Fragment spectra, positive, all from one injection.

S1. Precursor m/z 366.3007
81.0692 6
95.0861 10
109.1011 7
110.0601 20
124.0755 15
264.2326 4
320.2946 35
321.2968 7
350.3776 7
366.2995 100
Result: C22H40NO3+; most likely C22H39NO3 as [M+H]+. No structure assigned. Estimated probability 0.75. Elutes at 859 s.
Fragment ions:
  81.0692: C6H9+
  95.0861: C7H11+
  109.1011: C8H13+
  110.0601: C6H8NO+
  124.0755: C7H10NO+
  264.2326: C17H30NO+ (loss of C5H10O2)
  320.2946: C21H38NO+ (loss of CH2O2)
  366.2995: precursor

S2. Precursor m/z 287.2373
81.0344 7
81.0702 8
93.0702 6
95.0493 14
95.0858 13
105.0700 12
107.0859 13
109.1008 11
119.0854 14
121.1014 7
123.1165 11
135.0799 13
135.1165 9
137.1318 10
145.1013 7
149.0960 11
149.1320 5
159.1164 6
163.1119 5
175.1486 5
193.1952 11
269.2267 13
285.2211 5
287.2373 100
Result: Composition C20H31O+; not identified further. Estimated probability 0.99. Elutes at 896 s.
Fragment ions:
  81.0344: C5H5O+
  81.0702: C6H9+
  93.0702: C7H9+ (loss of C13H22O)
  95.0493: C6H7O+ (loss of C14H24)
  95.0858: C7H11+ (loss of C13H20O)
  105.0700: C8H9+ (loss of C12H22O)
  107.0859: C8H11+ (loss of C12H20O)
  109.1008: C8H13+ (loss of C12H18O)
  119.0854: C9H11+ (loss of C11H20O)
  121.1014: C9H13+ (loss of C11H18O)
  123.1165: C9H15+ (loss of C11H16O)
  135.0799: C9H11O+ (loss of C11H20)
  135.1165: C10H15+ (loss of C10H16O)
  137.1318: C10H17+ (loss of C10H14O)
  145.1013: C11H13+ (loss of C9H18O)
  149.0960: C10H13O+ (loss of C10H18)
  149.1320: C11H17+ (loss of C9H14O)
  159.1164: C12H15+ (loss of C8H16O)
  163.1119: C11H15O+ (loss of C9H16)
  175.1486: C13H19+ (loss of C7H12O)
  193.1952: C14H25+ (loss of C6H6O)
  269.2267: C20H29+ (loss of H2O)
  287.2373: precursor

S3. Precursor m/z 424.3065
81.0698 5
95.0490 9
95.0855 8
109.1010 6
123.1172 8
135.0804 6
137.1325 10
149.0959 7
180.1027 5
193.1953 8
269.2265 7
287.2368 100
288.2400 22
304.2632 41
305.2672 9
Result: Composition C24H42NO5+; not identified further. Estimated probability 0.99. Elutes at 897 s.
Fragment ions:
  81.0698: C6H9+
  95.0490: C6H7O+
  95.0855: C7H11+
  109.1010: C8H13+
  123.1172: C9H15+
  135.0804: C9H11O+
  137.1325: C10H17+
  149.0959: C10H13O+
  180.1027: C10H14NO2+
  193.1953: C14H25+
  287.2368: C20H31O+ (loss of C4H11NO4)
  304.2632: C20H34NO+ (loss of C4H8O4)

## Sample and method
Source: Dendrilla (sponge)
Extract: dichloromethane-methanol (1:1)
Material: frozen sponge tissue
Setting: Solomon Islands
Method: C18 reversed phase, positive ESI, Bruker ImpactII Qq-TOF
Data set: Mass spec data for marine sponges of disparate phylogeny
